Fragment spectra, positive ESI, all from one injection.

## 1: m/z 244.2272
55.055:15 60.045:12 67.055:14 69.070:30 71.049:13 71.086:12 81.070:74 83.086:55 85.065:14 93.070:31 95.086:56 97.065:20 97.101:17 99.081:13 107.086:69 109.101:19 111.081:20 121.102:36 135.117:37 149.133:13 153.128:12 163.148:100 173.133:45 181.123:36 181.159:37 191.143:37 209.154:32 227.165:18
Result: The ion is C14H30NO2+. (p = 0.99). Retention 4.2 min.
Peak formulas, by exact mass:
  55.055: C4H7+
  67.055: C5H7+
  69.070: C5H9+
  71.049: C4H7O+
  71.086: C5H11+
  81.070: C6H9+
  83.086: C6H11+
  85.065: C5H9O+
  93.070: C7H9+
  95.086: C7H11+
  97.065: C6H9O+
  97.101: C7H13+
  99.081: C6H11O+
  107.086: C8H11+
  109.101: C8H13+
  111.081: C7H11O+
  121.102: C9H13+
  149.133: C11H17+
  163.148: C12H19+
  181.159: C12H21O+

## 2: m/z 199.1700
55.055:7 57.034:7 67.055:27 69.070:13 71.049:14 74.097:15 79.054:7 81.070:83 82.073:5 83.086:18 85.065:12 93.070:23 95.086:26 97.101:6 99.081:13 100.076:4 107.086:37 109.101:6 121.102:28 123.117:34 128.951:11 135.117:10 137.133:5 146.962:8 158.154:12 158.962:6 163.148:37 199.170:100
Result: The ion is C12H23O2+. (p = 1.00). Retention 4.2 min.
Peak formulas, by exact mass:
  55.055: C4H7+
  57.034: C3H5O+
  67.055: C5H7+
  69.070: C5H9+
  71.049: C4H7O+
  79.054: C6H7+
  81.070: C6H9+
  83.086: C6H11+
  85.065: C5H9O+
  93.070: C7H9+
  95.086: C7H11+
  97.101: C7H13+
  99.081: C6H11O+
  107.086: C8H11+
  109.101: C8H13+
  121.102: C9H13+
  123.117: C9H15+
  135.117: C10H15+
  137.133: C10H17+
  163.148: C12H19+
  199.170: C12H23O2+ precursor

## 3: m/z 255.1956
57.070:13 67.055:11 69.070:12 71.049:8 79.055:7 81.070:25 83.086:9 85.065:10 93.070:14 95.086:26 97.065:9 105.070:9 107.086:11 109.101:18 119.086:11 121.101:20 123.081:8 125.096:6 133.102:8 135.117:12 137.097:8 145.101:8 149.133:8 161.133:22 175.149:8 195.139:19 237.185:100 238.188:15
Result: The ion is C15H27O3+. (p = 1.00). Retention 4.3 min.
Peak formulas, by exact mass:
  57.070: C4H9+
  67.055: C5H7+
  69.070: C5H9+
  71.049: C4H7O+
  79.055: C6H7+
  81.070: C6H9+
  83.086: C6H11+
  85.065: C5H9O+
  93.070: C7H9+
  95.086: C7H11+
  97.065: C6H9O+
  105.070: C8H9+
  107.086: C8H11+
  109.101: C8H13+
  119.086: C9H11+
  121.101: C9H13+
  123.081: C8H11O+
  125.096: C8H13O+
  133.102: C10H13+
  135.117: C10H15+
  137.097: C9H13O+
  149.133: C11H17+
  161.133: C12H17+
  175.149: C13H19+
  195.139: C12H19O2+
  237.185: C15H25O2+

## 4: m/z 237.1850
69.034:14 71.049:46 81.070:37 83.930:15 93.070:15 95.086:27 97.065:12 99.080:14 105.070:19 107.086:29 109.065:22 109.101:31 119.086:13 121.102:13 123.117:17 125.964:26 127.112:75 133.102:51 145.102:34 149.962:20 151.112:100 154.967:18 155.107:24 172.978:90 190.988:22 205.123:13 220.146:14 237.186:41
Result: The ion is C15H25O2+. (p = 1.00). Retention 4.3 min.
Peak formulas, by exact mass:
  69.034: C4H5O+
  71.049: C4H7O+
  81.070: C6H9+
  93.070: C7H9+
  95.086: C7H11+
  97.065: C6H9O+
  99.080: C6H11O+
  105.070: C8H9+
  107.086: C8H11+
  109.065: C7H9O+
  109.101: C8H13+
  119.086: C9H11+
  121.102: C9H13+
  123.117: C9H15+
  127.112: C8H15O+
  133.102: C10H13+
  151.112: C10H15O+
  155.107: C9H15O2+
  237.186: C15H25O2+ precursor

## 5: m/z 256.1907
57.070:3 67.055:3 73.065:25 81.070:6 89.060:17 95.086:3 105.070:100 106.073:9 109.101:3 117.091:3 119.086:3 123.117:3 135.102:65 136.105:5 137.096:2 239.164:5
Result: The ion is C14H26NO3+. Class: Benzene and substituted derivatives. (p = 1.00). Retention 4.4 min.
Peak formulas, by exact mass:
  73.065: C4H9O+
  81.070: C6H9+
  105.070: C8H9+
  135.102: C6H15O3+
  239.164: C14H23O3+

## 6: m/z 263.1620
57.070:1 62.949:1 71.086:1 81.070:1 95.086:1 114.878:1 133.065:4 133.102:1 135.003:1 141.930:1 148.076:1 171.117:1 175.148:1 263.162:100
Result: The ion is C14H24NaO3+. Another ion of the same compound would help confirm this. (p = 0.93). Retention 4.4 min.
Peak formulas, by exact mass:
  57.070: C4H9+
  71.086: C5H11+
  81.070: C6H9+
  95.086: C7H11+
  133.065: C9H9O+
  133.102: C10H13+
  171.117: C13H15+
  175.148: C13H19+
  263.162: C14H24NaO3+ precursor

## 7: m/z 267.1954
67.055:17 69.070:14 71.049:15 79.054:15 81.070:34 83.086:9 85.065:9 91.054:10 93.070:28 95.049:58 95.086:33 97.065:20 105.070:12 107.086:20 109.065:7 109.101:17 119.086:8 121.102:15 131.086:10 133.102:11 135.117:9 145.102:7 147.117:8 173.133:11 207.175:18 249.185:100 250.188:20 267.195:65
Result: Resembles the [M+H-2H2O]+ spectrum of FA 18:2;O3 (m/z 293.2111); the precursor differs by -C2H2. That gives C16H27O3+. The link is tentative. Retention 4.4 min.
Peak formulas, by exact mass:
  67.055: C5H7+
  69.070: C5H9+
  71.049: C4H7O+
  79.054: C6H7+
  81.070: C6H9+
  83.086: C6H11+
  91.054: C7H7+
  93.070: C7H9+
  95.049: C6H7O+
  95.086: C7H11+
  97.065: C6H9O+
  105.070: C8H9+
  107.086: C8H11+
  109.065: C7H9O+
  109.101: C8H13+
  119.086: C9H11+
  121.102: C9H13+
  131.086: C10H11+
  133.102: C10H13+
  135.117: C10H15+
  145.102: C11H13+
  147.117: C11H15+
  173.133: C13H17+
  249.185: C16H25O2+
  267.195: C16H27O3+ precursor

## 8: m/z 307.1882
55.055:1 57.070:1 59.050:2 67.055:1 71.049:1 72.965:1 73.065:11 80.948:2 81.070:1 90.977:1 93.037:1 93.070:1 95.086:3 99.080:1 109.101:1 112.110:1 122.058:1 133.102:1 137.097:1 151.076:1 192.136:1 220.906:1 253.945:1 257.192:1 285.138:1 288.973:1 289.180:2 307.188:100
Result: The ion is C16H28NaO4+. Another ion of the same compound would help confirm this. (p = 0.95). Retention 4.4 min.
Peak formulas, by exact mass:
  55.055: C4H7+
  57.070: C4H9+
  59.050: C3H7O+
  67.055: C5H7+
  71.049: C4H7O+
  73.065: C4H9O+
  81.070: C6H9+
  93.070: C7H9+
  95.086: C7H11+
  99.080: C6H11O+
  109.101: C8H13+
  133.102: C10H13+
  137.097: C9H13O+
  151.076: C9H11O2+
  307.188: C16H28NaO4+ precursor

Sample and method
Species: Mus musculus
Mass spectrometer: Q Exactive
Material: blood plasma
Time: 10 weeks
Title: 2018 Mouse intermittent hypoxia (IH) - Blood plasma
